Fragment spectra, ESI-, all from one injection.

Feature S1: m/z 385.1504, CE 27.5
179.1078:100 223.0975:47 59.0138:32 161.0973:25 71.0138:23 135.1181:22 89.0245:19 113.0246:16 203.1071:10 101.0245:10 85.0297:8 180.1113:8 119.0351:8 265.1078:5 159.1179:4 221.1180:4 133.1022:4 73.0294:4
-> Likely formula C18H26O9 ([M-H]-, ion C18H25O9-).
Annotated peaks: 265.1078 C14H17O5- | 223.0975 C12H15O4- | 221.1180 C13H17O3- | 203.1071 C13H15O2- | 179.1078 C11H15O2- | 161.0973 C11H13O- | 159.1179 C12H15- | 135.1181 C10H15- | 133.1022 C10H13- | 119.0351 C4H7O4- | 113.0246 C5H5O3- | 101.0245 C4H5O3- | 89.0245 C3H5O3- | 85.0297 C4H5O2- | 73.0294 C3H5O2- | 71.0138 C3H3O2- | 59.0138 C2H3O2-

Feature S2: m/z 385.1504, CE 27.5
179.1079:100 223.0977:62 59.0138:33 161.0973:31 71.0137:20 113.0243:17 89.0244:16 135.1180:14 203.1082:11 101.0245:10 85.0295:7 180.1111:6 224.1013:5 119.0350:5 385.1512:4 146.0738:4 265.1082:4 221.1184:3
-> Likely formula C18H26O9 ([M-H]-, ion C18H25O9-).
Annotated peaks: 385.1512 precursor | 223.0977 C12H15O4- | 203.1082 C13H15O2- | 179.1079 C11H15O2- | 161.0973 C11H13O- | 135.1180 C10H15- | 119.0350 C4H7O4- | 113.0243 C5H5O3- | 101.0245 C4H5O3- | 89.0244 C3H5O3- | 85.0295 C4H5O2- | 71.0137 C3H3O2- | 59.0138 C2H3O2-

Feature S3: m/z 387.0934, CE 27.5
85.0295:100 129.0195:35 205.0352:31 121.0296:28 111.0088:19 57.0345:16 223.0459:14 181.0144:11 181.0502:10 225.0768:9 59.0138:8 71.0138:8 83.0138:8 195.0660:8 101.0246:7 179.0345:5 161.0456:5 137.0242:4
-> Likely formula C16H20O11 ([M-H]-, ion C16H19O11-).
Annotated peaks: 225.0768 C11H13O5- | 223.0459 C7H11O8- | 205.0352 C7H9O7- | 195.0660 C10H11O4- | 181.0502 C9H9O4- | 181.0144 C8H5O5- | 179.0345 C9H7O4- | 161.0456 C6H9O5- | 137.0242 C7H5O3- | 129.0195 C5H5O4- | 121.0296 C7H5O2- | 111.0088 C5H3O3- | 101.0246 C4H5O3- | 85.0295 C4H5O2- | 83.0138 C4H3O2- | 71.0138 C3H3O2- | 59.0138 C2H3O2- | 57.0345 C3H5O-

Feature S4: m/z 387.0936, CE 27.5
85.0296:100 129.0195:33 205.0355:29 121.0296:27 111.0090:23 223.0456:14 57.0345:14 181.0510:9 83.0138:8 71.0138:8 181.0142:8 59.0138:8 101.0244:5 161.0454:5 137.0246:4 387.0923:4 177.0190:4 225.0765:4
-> Likely formula C16H20O11 ([M-H]-, ion C16H19O11-).
Annotated peaks: 387.0923 precursor | 225.0765 C11H13O5- | 223.0456 C7H11O8- | 205.0355 C7H9O7- | 181.0510 C9H9O4- | 181.0142 C8H5O5- | 177.0190 C9H5O4- | 161.0454 C6H9O5- | 137.0246 C7H5O3- | 129.0195 C5H5O4- | 121.0296 C7H5O2- | 111.0090 C5H3O3- | 101.0244 C4H5O3- | 85.0296 C4H5O2- | 83.0138 C4H3O2- | 71.0138 C3H3O2- | 59.0138 C2H3O2- | 57.0345 C3H5O-

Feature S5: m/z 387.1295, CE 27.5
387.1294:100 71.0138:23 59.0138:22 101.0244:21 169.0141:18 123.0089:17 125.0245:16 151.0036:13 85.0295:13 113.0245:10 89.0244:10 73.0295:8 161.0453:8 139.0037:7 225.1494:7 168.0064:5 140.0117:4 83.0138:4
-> Likely formula C17H24O10 ([M-H]-, ion C17H23O10-).
Annotated peaks: 387.1294 precursor | 225.1494 C13H21O3- | 169.0141 C7H5O5- | 168.0064 C7H4O5-• | 161.0453 C6H9O5- | 140.0117 C6H4O4-• | 125.0245 C6H5O3- | 113.0245 C5H5O3- | 101.0244 C4H5O3- | 89.0244 C3H5O3- | 85.0295 C4H5O2- | 83.0138 C4H3O2- | 73.0295 C3H5O2- | 71.0138 C3H3O2- | 59.0138 C2H3O2-

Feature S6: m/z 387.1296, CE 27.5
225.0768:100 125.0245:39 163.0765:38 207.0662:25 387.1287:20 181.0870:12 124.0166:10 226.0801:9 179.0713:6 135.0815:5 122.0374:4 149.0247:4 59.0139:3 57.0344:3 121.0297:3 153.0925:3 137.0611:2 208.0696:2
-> Likely formula C17H24O10 ([M-H]-, ion C17H23O10-).
Annotated peaks: 387.1287 precursor | 225.0768 C11H13O5- | 207.0662 C11H11O4- | 181.0870 C10H13O3- | 179.0713 C10H11O3- | 163.0765 C10H11O2- | 135.0815 C9H11O- | 125.0245 C6H5O3- | 124.0166 C6H4O3-•

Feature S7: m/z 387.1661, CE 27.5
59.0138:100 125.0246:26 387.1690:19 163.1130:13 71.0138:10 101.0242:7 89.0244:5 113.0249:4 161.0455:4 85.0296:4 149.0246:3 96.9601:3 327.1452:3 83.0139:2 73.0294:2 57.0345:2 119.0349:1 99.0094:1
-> Likely formula C18H28O9 ([M-H]-, ion C18H27O9-). Likely class: Fatty Acyls.
Possible structures for C18H28O9 [M-H]- (probability): 12:4+3O fatty acyl hexoside, O=C(O)CC1CCC(=O)C1CC=CCCOC1OC(CO)C(O)C(O)C1O: 0.30 | CC=CC(CC1C(=O)CCC1CC(=O)O)OC1OC(CO)C(O)C(O)C1O: 0.07 | beta-Glucopyranosyl-11-hydroxyjasmonic acid, CC(C=CCC1C(=O)CCC1CC(=O)O)OC1OC(CO)C(O)C(O)C1O: 0.05 | O=C(O)CC1CCC(=O)C1CC=CCCOC1C(CO)OC(O)C(O)C1O: 0.04 | CCC=CCC1C(=O)CC(OC2OC(CO)C(O)C(O)C2O)C1CC(=O)O: 0.04 | not listed: 0.50
Annotated peaks: 387.1690 precursor | 163.1130 C11H15O- | 125.0246 C6H5O3- | 113.0249 C5H5O3- | 101.0242 C4H5O3- | 89.0244 C3H5O3- | 71.0138 C3H3O2- | 59.0138 C2H3O2-

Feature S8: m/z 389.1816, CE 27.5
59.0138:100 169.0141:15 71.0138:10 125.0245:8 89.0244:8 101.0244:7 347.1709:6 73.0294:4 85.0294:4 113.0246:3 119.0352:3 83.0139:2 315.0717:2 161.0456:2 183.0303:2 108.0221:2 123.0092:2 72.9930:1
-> Likely formula C18H30O9 ([M-H]-, ion C18H29O9-).
Annotated peaks: 347.1709 C16H27O8- | 169.0141 C7H5O5- | 125.0245 C6H5O3- | 101.0244 C4H5O3- | 89.0244 C3H5O3- | 71.0138 C3H3O2- | 59.0138 C2H3O2-

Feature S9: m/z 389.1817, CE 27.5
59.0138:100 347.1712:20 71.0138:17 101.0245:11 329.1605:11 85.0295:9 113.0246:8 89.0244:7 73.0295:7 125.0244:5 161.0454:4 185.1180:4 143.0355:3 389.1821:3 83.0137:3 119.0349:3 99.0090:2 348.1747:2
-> Ion formula C18H29O9-; adduct and structure open.
Annotated peaks: 389.1821 precursor | 347.1712 C16H27O8- | 329.1605 C16H25O7- | 161.0454 C6H9O5- | 125.0244 C6H5O3- | 113.0246 C5H5O3- | 101.0245 C4H5O3- | 89.0244 C3H5O3- | 85.0295 C4H5O2- | 73.0295 C3H5O2- | 71.0138 C3H3O2- | 59.0138 C2H3O2-

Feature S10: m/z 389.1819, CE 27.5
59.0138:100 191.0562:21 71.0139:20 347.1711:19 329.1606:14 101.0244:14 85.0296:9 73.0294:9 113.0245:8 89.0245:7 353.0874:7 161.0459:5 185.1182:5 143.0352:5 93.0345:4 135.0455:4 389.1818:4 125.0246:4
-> Ion formula C18H29O9-; adduct and structure open.
Annotated peaks: 389.1818 precursor | 347.1711 C16H27O8- | 329.1606 C16H25O7- | 191.0562 C7H11O6- | 185.1182 C10H17O3- | 161.0459 C6H9O5- | 143.0352 C6H7O4- | 135.0455 C8H7O2- | 113.0245 C5H5O3- | 101.0244 C4H5O3- | 93.0345 C6H5O- | 89.0245 C3H5O3- | 85.0296 C4H5O2- | 73.0294 C3H5O2- | 71.0139 C3H3O2- | 59.0138 C2H3O2-

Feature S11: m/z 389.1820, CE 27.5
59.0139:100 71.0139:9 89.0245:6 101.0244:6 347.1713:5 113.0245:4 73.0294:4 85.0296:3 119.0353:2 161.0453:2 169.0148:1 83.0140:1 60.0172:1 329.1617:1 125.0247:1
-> Ion formula C18H29O9-; adduct and structure open. Likely class: Prenol lipids.
Annotated peaks: 347.1713 C16H27O8- | 113.0245 C5H5O3- | 101.0244 C4H5O3- | 89.0245 C3H5O3- | 71.0139 C3H3O2- | 59.0139 C2H3O2-

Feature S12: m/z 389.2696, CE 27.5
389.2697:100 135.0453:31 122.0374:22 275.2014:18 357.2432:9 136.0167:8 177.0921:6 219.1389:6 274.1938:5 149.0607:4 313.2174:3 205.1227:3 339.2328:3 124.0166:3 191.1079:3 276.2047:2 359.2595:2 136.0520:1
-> Likely formula C24H38O4 ([M-H]-, ion C24H37O4-).
Annotated peaks: 389.2697 precursor | 359.2595 C23H35O3- | 357.2432 C23H33O3- | 339.2328 C23H31O2- | 313.2174 C21H29O2- | 275.2014 C18H27O2- | 274.1938 C18H26O2-• | 219.1389 C14H19O2- | 191.1079 C12H15O2- | 177.0921 C11H13O2- | 149.0607 C9H9O2- | 136.0167 C7H4O3-• | 135.0453 C8H7O2- | 122.0374 C7H6O2-•

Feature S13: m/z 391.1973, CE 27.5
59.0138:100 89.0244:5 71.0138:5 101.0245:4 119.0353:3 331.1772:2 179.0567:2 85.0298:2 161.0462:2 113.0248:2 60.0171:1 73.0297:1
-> Ion formula C18H31O9-; adduct and structure open. Likely class: Fatty Acyls.
Annotated peaks: 101.0245 C4H5O3- | 89.0244 C3H5O3- | 71.0138 C3H3O2- | 59.0138 C2H3O2-

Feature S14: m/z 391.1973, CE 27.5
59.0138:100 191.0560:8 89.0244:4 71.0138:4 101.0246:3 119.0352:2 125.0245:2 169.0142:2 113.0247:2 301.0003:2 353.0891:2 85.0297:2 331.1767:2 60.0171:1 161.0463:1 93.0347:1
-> Ion formula C18H31O9-; adduct and structure open.
Annotated peaks: 191.0560 C7H11O6- | 59.0138 C2H3O2-

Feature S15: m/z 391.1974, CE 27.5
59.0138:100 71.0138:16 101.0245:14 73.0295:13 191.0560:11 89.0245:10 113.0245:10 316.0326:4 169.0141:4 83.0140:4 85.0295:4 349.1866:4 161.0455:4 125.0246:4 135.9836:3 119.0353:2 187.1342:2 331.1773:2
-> Ion formula C18H31O9-; adduct and structure open.
Annotated peaks: 191.0560 C7H11O6- | 169.0141 C7H5O5- | 113.0245 C5H5O3- | 101.0245 C4H5O3- | 89.0245 C3H5O3- | 85.0295 C4H5O2- | 83.0140 C4H3O2- | 73.0295 C3H5O2- | 71.0138 C3H3O2- | 59.0138 C2H3O2-

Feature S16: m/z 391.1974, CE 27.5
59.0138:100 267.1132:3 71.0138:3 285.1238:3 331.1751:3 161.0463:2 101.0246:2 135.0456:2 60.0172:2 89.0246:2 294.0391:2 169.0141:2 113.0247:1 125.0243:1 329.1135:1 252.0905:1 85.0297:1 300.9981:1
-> Ion formula C18H31O9-; adduct and structure open. Likely class: Fatty Acyls.
Annotated peaks: 59.0138 C2H3O2-

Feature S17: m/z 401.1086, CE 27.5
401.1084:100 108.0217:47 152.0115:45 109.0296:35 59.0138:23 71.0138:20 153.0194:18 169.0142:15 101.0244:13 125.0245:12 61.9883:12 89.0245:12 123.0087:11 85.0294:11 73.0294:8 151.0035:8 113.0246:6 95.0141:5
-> Ion formula C17H21O11-; adduct and structure open. Likely class: Organooxygen compounds.
Annotated peaks: 401.1084 precursor | 169.0142 C7H5O5- | 153.0194 C7H5O4- | 152.0115 C7H4O4-• | 125.0245 C6H5O3- | 113.0246 C5H5O3- | 109.0296 C6H5O2- | 108.0217 C6H4O2-• | 101.0244 C4H5O3- | 95.0141 C5H3O2- | 89.0245 C3H5O3- | 85.0294 C4H5O2- | 73.0294 C3H5O2- | 71.0138 C3H3O2- | 59.0138 C2H3O2-

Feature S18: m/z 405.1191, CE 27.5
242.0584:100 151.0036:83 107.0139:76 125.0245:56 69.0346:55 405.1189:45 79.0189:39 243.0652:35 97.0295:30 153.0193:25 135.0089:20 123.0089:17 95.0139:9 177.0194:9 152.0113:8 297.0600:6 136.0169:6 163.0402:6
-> Level 3: C20H22O9 | [M-H]- | trichocarpin or isomer | O(c1ccc(O)cc1C(=O)OCc1ccccc1)C1OC(CO)C(O)C(O)C1O.
Annotated peaks: 405.1189 precursor | 242.0584 C14H10O4-• | 177.0194 C9H5O4- | 163.0402 C9H7O3- | 153.0193 C7H5O4- | 79.0189 C5H3O-

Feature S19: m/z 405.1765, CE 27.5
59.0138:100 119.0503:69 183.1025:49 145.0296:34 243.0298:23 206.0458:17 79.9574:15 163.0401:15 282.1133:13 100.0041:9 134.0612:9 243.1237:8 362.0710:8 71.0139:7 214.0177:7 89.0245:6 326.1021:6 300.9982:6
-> Ion formula C18H29O10-; adduct and structure open.
Annotated peaks: 243.1237 C12H19O5- | 183.1025 C10H15O3- | 163.0401 C9H7O3- | 145.0296 C9H5O2- | 119.0503 C8H7O- | 89.0245 C3H5O3- | 71.0139 C3H3O2- | 59.0138 C2H3O2-

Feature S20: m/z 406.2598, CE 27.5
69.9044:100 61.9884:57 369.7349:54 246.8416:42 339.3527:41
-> Unassigned.

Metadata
Organism listed for the study: Toxicodendron succedaneum
Mass spectrometer: Q Exactive
Study: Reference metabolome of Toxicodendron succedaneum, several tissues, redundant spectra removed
